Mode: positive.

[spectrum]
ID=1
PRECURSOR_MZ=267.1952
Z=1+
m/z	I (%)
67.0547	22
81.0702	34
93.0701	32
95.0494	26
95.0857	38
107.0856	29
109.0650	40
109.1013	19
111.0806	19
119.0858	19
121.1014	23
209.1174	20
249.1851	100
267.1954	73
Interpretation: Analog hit: FA 18:3;O2 | [M+H-H2O]+ | delta -26.0157 | -C2H2. 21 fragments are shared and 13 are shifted. That gives C16H27O3+. The formula is firmer than the structure. RT = 271 s.
Peaks:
m/z 67.0547 C5H7+
m/z 81.0702 C6H9+
m/z 93.0701 C7H9+
m/z 95.0494 C6H7O+
m/z 95.0857 C7H11+
m/z 107.0856 C8H11+
m/z 109.0650 C7H9O+
m/z 109.1013 C8H13+
m/z 111.0806 C7H11O+
m/z 119.0858 C9H11+
m/z 249.1851 C16H25O2+
m/z 267.1954 C16H27O3+ (precursor)

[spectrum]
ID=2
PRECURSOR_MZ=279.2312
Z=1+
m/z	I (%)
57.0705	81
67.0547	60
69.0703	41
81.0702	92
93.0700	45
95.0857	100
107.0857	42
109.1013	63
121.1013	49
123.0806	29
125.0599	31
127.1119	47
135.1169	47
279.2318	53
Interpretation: The ion is C18H31O2+. Likely class: Fatty Acyls. Estimated probability 1.00. RT = 273 s.
Peaks:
m/z 57.0705 C4H9+
m/z 67.0547 C5H7+
m/z 69.0703 C5H9+
m/z 81.0702 C6H9+
m/z 93.0700 C7H9+
m/z 95.0857 C7H11+
m/z 107.0857 C8H11+
m/z 109.1013 C8H13+
m/z 125.0599 C7H9O2+
m/z 127.1119 C8H15O+
m/z 135.1169 C10H15+
m/z 279.2318 C18H31O2+ (precursor)

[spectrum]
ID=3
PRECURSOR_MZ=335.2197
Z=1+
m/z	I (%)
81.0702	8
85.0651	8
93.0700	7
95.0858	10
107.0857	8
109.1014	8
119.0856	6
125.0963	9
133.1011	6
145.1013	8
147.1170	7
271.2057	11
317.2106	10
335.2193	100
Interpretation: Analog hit: FA 18:3;O2 | [M+H-H2O]+ | delta +42.0106 | +C2H2O. (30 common, 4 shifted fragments) That gives C20H31O4+. Treat the relationship as a lead only. RT = 273 s.
Peaks:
m/z 81.0702 C6H9+
m/z 85.0651 C5H9O+
m/z 93.0700 C7H9+
m/z 95.0858 C7H11+
m/z 107.0857 C8H11+
m/z 109.1014 C8H13+
m/z 119.0856 C9H11+
m/z 145.1013 C11H13+
m/z 147.1170 C11H15+
m/z 317.2106 C20H29O3+
m/z 335.2193 C20H31O4+ (precursor)

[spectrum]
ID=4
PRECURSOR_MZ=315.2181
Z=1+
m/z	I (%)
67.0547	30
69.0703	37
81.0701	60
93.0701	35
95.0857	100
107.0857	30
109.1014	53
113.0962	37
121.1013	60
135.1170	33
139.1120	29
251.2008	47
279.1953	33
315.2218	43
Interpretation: The ion is C17H31O5+. Estimated probability 1.00. RT = 277 s.
Peaks:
m/z 67.0547 C5H7+
m/z 69.0703 C5H9+
m/z 81.0701 C6H9+
m/z 93.0701 C7H9+
m/z 95.0857 C7H11+
m/z 107.0857 C8H11+
m/z 109.1014 C8H13+
m/z 113.0962 C7H13O+
m/z 135.1170 C10H15+
m/z 139.1120 C9H15O+
m/z 251.2008 C16H27O2+
m/z 279.1953 C17H27O3+

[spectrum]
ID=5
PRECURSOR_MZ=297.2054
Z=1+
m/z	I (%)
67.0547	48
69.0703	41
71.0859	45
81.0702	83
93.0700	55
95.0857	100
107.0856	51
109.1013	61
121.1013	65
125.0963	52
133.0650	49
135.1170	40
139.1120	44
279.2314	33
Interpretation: Level 3: related to FA 18:3;O, with +O -CH2 (+1.9793 Da). (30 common, 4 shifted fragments) Ion C17H29O4+, neutral C17H28O4. The formula is firmer than the structure. RT = 279 s.
Peaks:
m/z 67.0547 C5H7+
m/z 69.0703 C5H9+
m/z 71.0859 C5H11+
m/z 81.0702 C6H9+
m/z 93.0700 C7H9+
m/z 95.0857 C7H11+
m/z 107.0856 C8H11+
m/z 109.1013 C8H13+
m/z 133.0650 C9H9O+
m/z 135.1170 C10H15+

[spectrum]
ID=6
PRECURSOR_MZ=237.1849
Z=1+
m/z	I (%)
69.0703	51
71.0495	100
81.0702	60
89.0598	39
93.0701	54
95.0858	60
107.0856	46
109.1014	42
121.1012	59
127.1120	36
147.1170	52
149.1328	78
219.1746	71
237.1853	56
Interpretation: The ion is C15H25O2+. Estimated probability 1.00. RT = 280 s.
Peaks:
m/z 69.0703 C5H9+
m/z 71.0495 C4H7O+
m/z 81.0702 C6H9+
m/z 93.0701 C7H9+
m/z 95.0858 C7H11+
m/z 107.0856 C8H11+
m/z 109.1014 C8H13+
m/z 127.1120 C8H15O+
m/z 147.1170 C11H15+
m/z 149.1328 C11H17+
m/z 219.1746 C15H23O+
m/z 237.1853 C15H25O2+ (precursor)

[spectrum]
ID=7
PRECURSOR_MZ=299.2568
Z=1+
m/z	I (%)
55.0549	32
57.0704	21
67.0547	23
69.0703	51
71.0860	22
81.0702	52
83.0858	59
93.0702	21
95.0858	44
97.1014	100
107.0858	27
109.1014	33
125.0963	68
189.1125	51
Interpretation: The ion is C18H35O3+. Estimated probability 1.00. RT = 280 s.
Peaks:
m/z 55.0549 C4H7+
m/z 57.0704 C4H9+
m/z 67.0547 C5H7+
m/z 69.0703 C5H9+
m/z 71.0860 C5H11+
m/z 81.0702 C6H9+
m/z 83.0858 C6H11+
m/z 93.0702 C7H9+
m/z 95.0858 C7H11+
m/z 97.1014 C7H13+
m/z 107.0858 C8H11+
m/z 109.1014 C8H13+

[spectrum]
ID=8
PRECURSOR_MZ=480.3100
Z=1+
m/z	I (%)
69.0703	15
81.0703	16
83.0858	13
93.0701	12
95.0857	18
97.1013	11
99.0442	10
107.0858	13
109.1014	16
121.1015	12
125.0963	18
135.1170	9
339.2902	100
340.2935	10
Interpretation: Fragments are those of a lysophosphatidylethanolamine. Mass fits LPE 18:1, C23H46NO7P, as [M+H]+. RT = 281 s.
Peaks:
m/z 69.0703 C5H9+
m/z 81.0703 C6H9+
m/z 83.0858 C6H11+
m/z 93.0701 C7H9+
m/z 95.0857 C7H11+
m/z 97.1013 C7H13+
m/z 99.0442 C5H7O2+
m/z 107.0858 C8H11+
m/z 109.1014 C8H13+
m/z 135.1170 C10H15+
m/z 339.2902 C21H39O3+

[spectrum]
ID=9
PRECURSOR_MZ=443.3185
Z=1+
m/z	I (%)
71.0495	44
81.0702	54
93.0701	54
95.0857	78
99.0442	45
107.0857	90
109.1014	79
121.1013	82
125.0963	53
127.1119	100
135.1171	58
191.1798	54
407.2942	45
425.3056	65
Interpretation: The ion is C28H43O4+. Estimated probability 1.00. RT = 281 s.
Peaks:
m/z 71.0495 C4H7O+
m/z 81.0702 C6H9+
m/z 93.0701 C7H9+
m/z 95.0857 C7H11+
m/z 99.0442 C5H7O2+
m/z 107.0857 C8H11+
m/z 109.1014 C8H13+
m/z 127.1119 C8H15O+
m/z 135.1171 C10H15+
m/z 191.1798 C14H23+
m/z 407.2942 C28H39O2+
m/z 425.3056 C28H41O3+

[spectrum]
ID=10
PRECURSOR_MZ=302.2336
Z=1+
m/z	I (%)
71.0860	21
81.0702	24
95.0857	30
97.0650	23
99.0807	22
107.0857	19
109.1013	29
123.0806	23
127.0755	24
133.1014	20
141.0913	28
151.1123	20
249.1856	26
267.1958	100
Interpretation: C16H32NO4+; most likely C16H28O4 as [M+NH4]+. No structure assigned. Estimated probability 0.97. RT = 282 s.
Peaks:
m/z 71.0860 C5H11+
m/z 81.0702 C6H9+
m/z 95.0857 C7H11+
m/z 97.0650 C6H9O+
m/z 99.0807 C6H11O+
m/z 107.0857 C8H11+
m/z 109.1013 C8H13+
m/z 127.0755 C7H11O2+
m/z 141.0913 C8H13O2+
m/z 151.1123 C10H15O+
m/z 249.1856 C16H25O2+
m/z 267.1958 C16H27O3+

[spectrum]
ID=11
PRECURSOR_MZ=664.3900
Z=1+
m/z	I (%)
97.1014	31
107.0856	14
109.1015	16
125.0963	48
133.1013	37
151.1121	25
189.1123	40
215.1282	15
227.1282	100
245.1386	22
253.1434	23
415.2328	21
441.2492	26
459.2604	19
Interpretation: C32H58NO13+; most likely C32H54O13 as [M+NH4]+. No structure assigned. Estimated probability 0.99. RT = 282 s.
Peaks:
m/z 97.1014 C7H13+
m/z 107.0856 C8H11+
m/z 109.1015 C8H13+
m/z 151.1121 C10H15O+
m/z 189.1123 C9H17O4+
m/z 215.1282 C11H19O4+
m/z 227.1282 C12H19O4+
m/z 245.1386 C12H21O5+
m/z 253.1434 C14H21O4+
m/z 415.2328 C21H35O8+
m/z 441.2492 C23H37O8+
m/z 459.2604 C23H39O9+

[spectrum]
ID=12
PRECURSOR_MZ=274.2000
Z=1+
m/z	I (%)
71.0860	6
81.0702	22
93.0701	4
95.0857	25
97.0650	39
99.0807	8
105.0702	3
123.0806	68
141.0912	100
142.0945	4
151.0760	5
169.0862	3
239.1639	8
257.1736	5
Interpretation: C14H28NO4+; most likely C14H24O4 as [M+NH4]+. No structure assigned. Estimated probability 0.99. RT = 283 s.
Peaks:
m/z 71.0860 C5H11+
m/z 81.0702 C6H9+
m/z 93.0701 C7H9+
m/z 95.0857 C7H11+
m/z 97.0650 C6H9O+
m/z 99.0807 C6H11O+
m/z 141.0912 C8H13O2+
m/z 239.1639 C14H23O3+

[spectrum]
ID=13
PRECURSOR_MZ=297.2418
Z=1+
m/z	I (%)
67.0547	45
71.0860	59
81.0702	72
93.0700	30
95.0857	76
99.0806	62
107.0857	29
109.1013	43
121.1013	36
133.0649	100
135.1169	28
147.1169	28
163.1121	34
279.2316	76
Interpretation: The ion is C18H33O3+. Estimated probability 1.00. RT = 284 s.
Peaks:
m/z 67.0547 C5H7+
m/z 71.0860 C5H11+
m/z 81.0702 C6H9+
m/z 93.0700 C7H9+
m/z 95.0857 C7H11+
m/z 99.0806 C6H11O+
m/z 107.0857 C8H11+
m/z 109.1013 C8H13+
m/z 133.0649 C9H9O+
m/z 135.1169 C10H15+
m/z 147.1169 C11H15+
m/z 163.1121 C11H15O+
m/z 279.2316 C18H31O2+

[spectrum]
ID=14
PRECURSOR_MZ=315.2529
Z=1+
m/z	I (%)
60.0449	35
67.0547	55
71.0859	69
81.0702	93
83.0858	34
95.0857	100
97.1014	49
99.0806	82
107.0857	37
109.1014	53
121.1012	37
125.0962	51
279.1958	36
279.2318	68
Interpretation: C18H35O4+; most likely C18H34O4 as [M+H]+. No structure assigned. Estimated probability 0.96. RT = 285 s.
Peaks:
m/z 67.0547 C5H7+
m/z 71.0859 C5H11+
m/z 81.0702 C6H9+
m/z 83.0858 C6H11+
m/z 95.0857 C7H11+
m/z 97.1014 C7H13+
m/z 99.0806 C6H11O+
m/z 107.0857 C8H11+
m/z 109.1014 C8H13+
m/z 279.2318 C18H31O2+

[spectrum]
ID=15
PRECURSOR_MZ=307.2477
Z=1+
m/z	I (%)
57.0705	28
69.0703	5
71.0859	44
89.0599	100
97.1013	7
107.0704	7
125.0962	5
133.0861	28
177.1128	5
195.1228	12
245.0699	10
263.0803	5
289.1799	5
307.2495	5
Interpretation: The ion is C16H35O5+. Estimated probability 1.00. RT = 285 s.
Peaks:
m/z 57.0705 C4H9+
m/z 69.0703 C5H9+
m/z 71.0859 C5H11+
m/z 89.0599 C4H9O2+
m/z 97.1013 C7H13+
m/z 107.0704 C4H11O3+
m/z 177.1128 C8H17O4+
m/z 195.1228 C8H19O5+
m/z 307.2495 C16H35O5+ (precursor)

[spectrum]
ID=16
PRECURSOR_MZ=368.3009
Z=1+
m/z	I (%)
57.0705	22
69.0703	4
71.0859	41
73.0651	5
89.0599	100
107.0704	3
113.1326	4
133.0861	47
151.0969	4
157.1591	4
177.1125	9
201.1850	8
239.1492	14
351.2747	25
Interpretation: C18H42NO6+; most likely C18H38O6 as [M+NH4]+. No structure assigned. Estimated probability 1.00. RT = 286 s.
Peaks:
m/z 57.0705 C4H9+
m/z 69.0703 C5H9+
m/z 71.0859 C5H11+
m/z 73.0651 C4H9O+
m/z 89.0599 C4H9O2+
m/z 157.1591 C10H21O+
m/z 177.1125 C8H17O4+
m/z 201.1850 C12H25O2+
m/z 239.1492 C10H23O6+
m/z 351.2747 C18H39O6+
Possible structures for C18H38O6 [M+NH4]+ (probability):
3,6,9,12,15-Pentaoxatricosan-1-ol, CCCCCCCCOCCOCCOCCOCCOCCO: 29%
CCC(C)CCCCOCCOCCOCCOCCOCCO: 11%
other: 60%

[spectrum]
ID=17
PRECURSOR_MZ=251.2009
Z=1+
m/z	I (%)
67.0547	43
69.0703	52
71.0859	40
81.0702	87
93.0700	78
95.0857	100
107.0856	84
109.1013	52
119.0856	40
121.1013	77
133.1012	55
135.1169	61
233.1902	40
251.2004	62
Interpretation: The ion is C16H27O2+. Estimated probability 1.00. RT = 287 s.
Peaks:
m/z 67.0547 C5H7+
m/z 69.0703 C5H9+
m/z 71.0859 C5H11+
m/z 81.0702 C6H9+
m/z 93.0700 C7H9+
m/z 95.0857 C7H11+
m/z 107.0856 C8H11+
m/z 109.1013 C8H13+
m/z 119.0856 C9H11+
m/z 135.1169 C10H15+
m/z 233.1902 C16H25O+
m/z 251.2004 C16H27O2+ (precursor)

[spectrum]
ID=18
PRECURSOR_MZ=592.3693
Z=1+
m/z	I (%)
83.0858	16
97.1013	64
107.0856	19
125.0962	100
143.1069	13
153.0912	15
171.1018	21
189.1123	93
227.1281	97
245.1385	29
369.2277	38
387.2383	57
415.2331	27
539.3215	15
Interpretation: C29H54NO11+; most likely C29H50O11 as [M+NH4]+. No structure assigned. Estimated probability 1.00. RT = 287 s.
Peaks:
m/z 83.0858 C6H11+
m/z 97.1013 C7H13+
m/z 107.0856 C8H11+
m/z 143.1069 C8H15O2+
m/z 153.0912 C9H13O2+
m/z 171.1018 C9H15O3+
m/z 189.1123 C9H17O4+
m/z 227.1281 C12H19O4+
m/z 245.1385 C12H21O5+
m/z 369.2277 C20H33O6+
m/z 387.2383 C20H35O7+
m/z 415.2331 C21H35O8+
m/z 539.3215 C29H47O9+

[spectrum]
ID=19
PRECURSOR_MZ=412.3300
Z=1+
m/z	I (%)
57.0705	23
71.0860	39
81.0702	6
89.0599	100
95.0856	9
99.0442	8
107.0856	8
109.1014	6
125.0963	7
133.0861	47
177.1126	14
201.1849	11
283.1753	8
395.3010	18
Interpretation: C20H46NO7+; most likely C20H42O7 as [M+NH4]+. No structure assigned. Likely class: Organooxygen compounds. Estimated probability 0.95. RT = 287 s.
Peaks:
m/z 57.0705 C4H9+
m/z 71.0860 C5H11+
m/z 81.0702 C6H9+
m/z 89.0599 C4H9O2+
m/z 95.0856 C7H11+
m/z 99.0442 C5H7O2+
m/z 107.0856 C8H11+
m/z 109.1014 C8H13+
m/z 177.1126 C8H17O4+
m/z 201.1849 C12H25O2+
m/z 283.1753 C12H27O7+
m/z 395.3010 C20H43O7+
Possible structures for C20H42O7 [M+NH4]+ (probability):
CCCCCCCCOCCOCCOCCOCCOCCOCCO: 47%
CCCCC(CC)COCCOCCOCCOCCOCCOCCO: 4%
other: 49%

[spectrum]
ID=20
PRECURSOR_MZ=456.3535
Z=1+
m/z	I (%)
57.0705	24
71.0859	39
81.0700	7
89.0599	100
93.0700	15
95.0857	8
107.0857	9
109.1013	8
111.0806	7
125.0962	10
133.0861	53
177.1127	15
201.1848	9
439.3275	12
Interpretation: C22H50NO8+; most likely C22H46O8 as [M+NH4]+. No structure assigned. Likely class: Organooxygen compounds. Estimated probability 0.99. RT = 288 s.
Peaks:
m/z 57.0705 C4H9+
m/z 71.0859 C5H11+
m/z 81.0700 C6H9+
m/z 89.0599 C4H9O2+
m/z 93.0700 C7H9+
m/z 95.0857 C7H11+
m/z 107.0857 C8H11+
m/z 109.1013 C8H13+
m/z 111.0806 C7H11O+
m/z 177.1127 C8H17O4+
m/z 201.1848 C12H25O2+
m/z 439.3275 C22H47O8+
Possible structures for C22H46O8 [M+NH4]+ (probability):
CCCCCCCCOCCOCCOCCOCCOCCOCCOCCO: 37%
CCCCC(CC)COCCOCCOCCOCCOCCOCCOCCO: 6%
other: 57%

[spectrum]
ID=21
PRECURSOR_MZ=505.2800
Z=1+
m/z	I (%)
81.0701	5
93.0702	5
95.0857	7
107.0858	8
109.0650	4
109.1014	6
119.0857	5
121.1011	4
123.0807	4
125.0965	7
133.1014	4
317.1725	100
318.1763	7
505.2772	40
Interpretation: C26H42NaO8+; most likely C26H42O8 as [M+Na]+. No structure assigned. Estimated probability 0.95. RT = 289 s.
Peaks:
m/z 81.0701 C6H9+
m/z 93.0702 C7H9+
m/z 95.0857 C7H11+
m/z 107.0858 C8H11+
m/z 109.0650 C7H9O+
m/z 109.1014 C8H13+
m/z 119.0857 C9H11+
m/z 317.1725 C17H26NaO4+
m/z 505.2772 C26H42NaO8+ (precursor)

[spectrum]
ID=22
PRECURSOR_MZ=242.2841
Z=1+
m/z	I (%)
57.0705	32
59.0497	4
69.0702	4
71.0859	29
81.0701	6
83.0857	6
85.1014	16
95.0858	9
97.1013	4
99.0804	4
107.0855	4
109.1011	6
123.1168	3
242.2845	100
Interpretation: The ion is C16H36N+. Estimated probability 1.00. RT = 290 s.
Peaks:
m/z 57.0705 C4H9+
m/z 69.0702 C5H9+
m/z 71.0859 C5H11+
m/z 83.0857 C6H11+
m/z 85.1014 C6H13+
m/z 97.1013 C7H13+
m/z 242.2845 C16H36N+ (precursor)

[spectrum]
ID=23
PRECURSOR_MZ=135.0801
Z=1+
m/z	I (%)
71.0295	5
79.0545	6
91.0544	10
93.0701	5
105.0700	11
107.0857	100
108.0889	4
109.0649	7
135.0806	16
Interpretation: The ion is C9H11O+. Likely class: Benzene and substituted derivatives. Estimated probability 1.00. RT = 290 s.
Peaks:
m/z 79.0545 C6H7+
m/z 91.0544 C7H7+
m/z 93.0701 C7H9+
m/z 105.0700 C8H9+
m/z 107.0857 C8H11+
m/z 109.0649 C7H9O+

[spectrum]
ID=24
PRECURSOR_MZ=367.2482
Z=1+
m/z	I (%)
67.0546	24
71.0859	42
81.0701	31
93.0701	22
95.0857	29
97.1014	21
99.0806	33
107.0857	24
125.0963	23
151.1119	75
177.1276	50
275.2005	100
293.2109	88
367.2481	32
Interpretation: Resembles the [M+H-H2O]+ spectrum of FA 18:2;O3 (m/z 311.2217); the precursor differs by +C3H4O. 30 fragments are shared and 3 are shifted. Ion formula C21H35O5+. Treat the relationship as a lead only. RT = 292 s.
Peaks:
m/z 67.0546 C5H7+
m/z 81.0701 C6H9+
m/z 93.0701 C7H9+
m/z 95.0857 C7H11+
m/z 97.1014 C7H13+
m/z 107.0857 C8H11+
m/z 151.1119 C10H15O+
m/z 177.1276 C12H17O+
m/z 275.2005 C18H27O2+
m/z 293.2109 C18H29O3+
m/z 367.2481 C21H35O5+ (precursor)

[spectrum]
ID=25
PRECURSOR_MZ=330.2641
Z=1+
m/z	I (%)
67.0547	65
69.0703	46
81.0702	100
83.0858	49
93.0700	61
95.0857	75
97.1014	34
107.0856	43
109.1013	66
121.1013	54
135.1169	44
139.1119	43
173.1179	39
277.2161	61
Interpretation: The ion is C18H36NO4+. Estimated probability 1.00. RT = 293 s.
Peaks:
m/z 67.0547 C5H7+
m/z 69.0703 C5H9+
m/z 81.0702 C6H9+
m/z 83.0858 C6H11+
m/z 93.0700 C7H9+
m/z 95.0857 C7H11+
m/z 97.1014 C7H13+
m/z 107.0856 C8H11+
m/z 109.1013 C8H13+
m/z 135.1169 C10H15+
m/z 139.1119 C9H15O+
m/z 173.1179 C9H17O3+
m/z 277.2161 C18H29O2+

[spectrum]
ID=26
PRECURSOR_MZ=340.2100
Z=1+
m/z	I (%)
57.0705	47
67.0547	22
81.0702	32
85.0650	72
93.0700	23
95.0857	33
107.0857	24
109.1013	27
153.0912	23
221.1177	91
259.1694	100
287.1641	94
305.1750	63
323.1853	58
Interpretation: C18H30NO5+; most likely C18H26O5 as [M+NH4]+. No structure assigned. Estimated probability 0.98. RT = 293 s.
Peaks:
m/z 57.0705 C4H9+
m/z 67.0547 C5H7+
m/z 81.0702 C6H9+
m/z 85.0650 C5H9O+
m/z 93.0700 C7H9+
m/z 95.0857 C7H11+
m/z 107.0857 C8H11+
m/z 109.1013 C8H13+
m/z 153.0912 C9H13O2+
m/z 221.1177 C13H17O3+
m/z 259.1694 C17H23O2+
m/z 287.1641 C18H23O3+
m/z 305.1750 C18H25O4+
m/z 323.1853 C18H27O5+

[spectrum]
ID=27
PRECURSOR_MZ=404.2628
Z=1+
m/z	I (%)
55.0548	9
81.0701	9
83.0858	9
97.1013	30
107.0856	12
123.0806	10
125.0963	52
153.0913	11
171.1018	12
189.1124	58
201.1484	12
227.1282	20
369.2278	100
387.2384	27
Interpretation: C20H38NO7+; most likely C20H34O7 as [M+NH4]+. No structure assigned. Estimated probability 0.96. RT = 293 s.
Peaks:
m/z 55.0548 C4H7+
m/z 81.0701 C6H9+
m/z 83.0858 C6H11+
m/z 97.1013 C7H13+
m/z 107.0856 C8H11+
m/z 153.0913 C9H13O2+
m/z 171.1018 C9H15O3+
m/z 189.1124 C9H17O4+
m/z 201.1484 C11H21O3+
m/z 227.1282 C12H19O4+
m/z 369.2278 C20H33O6+
m/z 387.2384 C20H35O7+

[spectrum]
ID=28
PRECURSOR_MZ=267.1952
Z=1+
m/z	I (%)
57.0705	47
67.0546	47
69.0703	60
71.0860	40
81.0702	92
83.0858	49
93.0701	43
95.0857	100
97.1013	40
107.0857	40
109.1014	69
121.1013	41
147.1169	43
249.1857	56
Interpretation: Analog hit: FA 18:3;O | [M+H]+ | delta -28.0313 | -C2H4. (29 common, 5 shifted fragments) So [M+H]+ of C16H26O3. Suggests C2H4 fewer (chain two carbons shorter). Treat the relationship as a lead only. RT = 294 s.
Peaks:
m/z 57.0705 C4H9+
m/z 67.0546 C5H7+
m/z 69.0703 C5H9+
m/z 71.0860 C5H11+
m/z 81.0702 C6H9+
m/z 83.0858 C6H11+
m/z 93.0701 C7H9+
m/z 95.0857 C7H11+
m/z 97.1013 C7H13+
m/z 107.0857 C8H11+
m/z 109.1014 C8H13+
m/z 147.1169 C11H15+
m/z 249.1857 C16H25O2+

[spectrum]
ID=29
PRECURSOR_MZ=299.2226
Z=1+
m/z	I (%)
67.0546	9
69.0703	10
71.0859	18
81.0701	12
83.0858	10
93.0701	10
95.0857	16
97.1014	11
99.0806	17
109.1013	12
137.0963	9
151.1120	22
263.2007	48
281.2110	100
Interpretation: C17H31O4+; most likely C17H30O4 as [M+H]+. No structure assigned. Estimated probability 0.86. RT = 294 s.
Peaks:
m/z 67.0546 C5H7+
m/z 69.0703 C5H9+
m/z 71.0859 C5H11+
m/z 81.0701 C6H9+
m/z 83.0858 C6H11+
m/z 93.0701 C7H9+
m/z 95.0857 C7H11+
m/z 97.1014 C7H13+
m/z 99.0806 C6H11O+
m/z 109.1013 C8H13+
m/z 137.0963 C9H13O+
m/z 151.1120 C10H15O+
m/z 263.2007 C17H27O2+
m/z 281.2110 C17H29O3+

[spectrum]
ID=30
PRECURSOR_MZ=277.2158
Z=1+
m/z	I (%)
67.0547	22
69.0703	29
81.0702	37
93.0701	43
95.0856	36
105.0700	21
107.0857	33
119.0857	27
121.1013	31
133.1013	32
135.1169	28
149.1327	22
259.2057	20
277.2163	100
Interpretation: The ion is C18H29O2+. Estimated probability 1.00. RT = 295 s.
Peaks:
m/z 67.0547 C5H7+
m/z 69.0703 C5H9+
m/z 81.0702 C6H9+
m/z 93.0701 C7H9+
m/z 95.0856 C7H11+
m/z 105.0700 C8H9+
m/z 107.0857 C8H11+
m/z 119.0857 C9H11+
m/z 135.1169 C10H15+
m/z 149.1327 C11H17+
m/z 259.2057 C18H27O+
m/z 277.2163 C18H29O2+ (precursor)

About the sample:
Source: Homo sapiens
Acquired on: Q Exactive
Method: C18 positive ESI, Q Exactive
Material: oral cavity
Clinical group: healthy
Extract: ethanol-water (9:1)
Project: Amerindians UrbanizationGradient
Tags: feces, urine, skin, urban
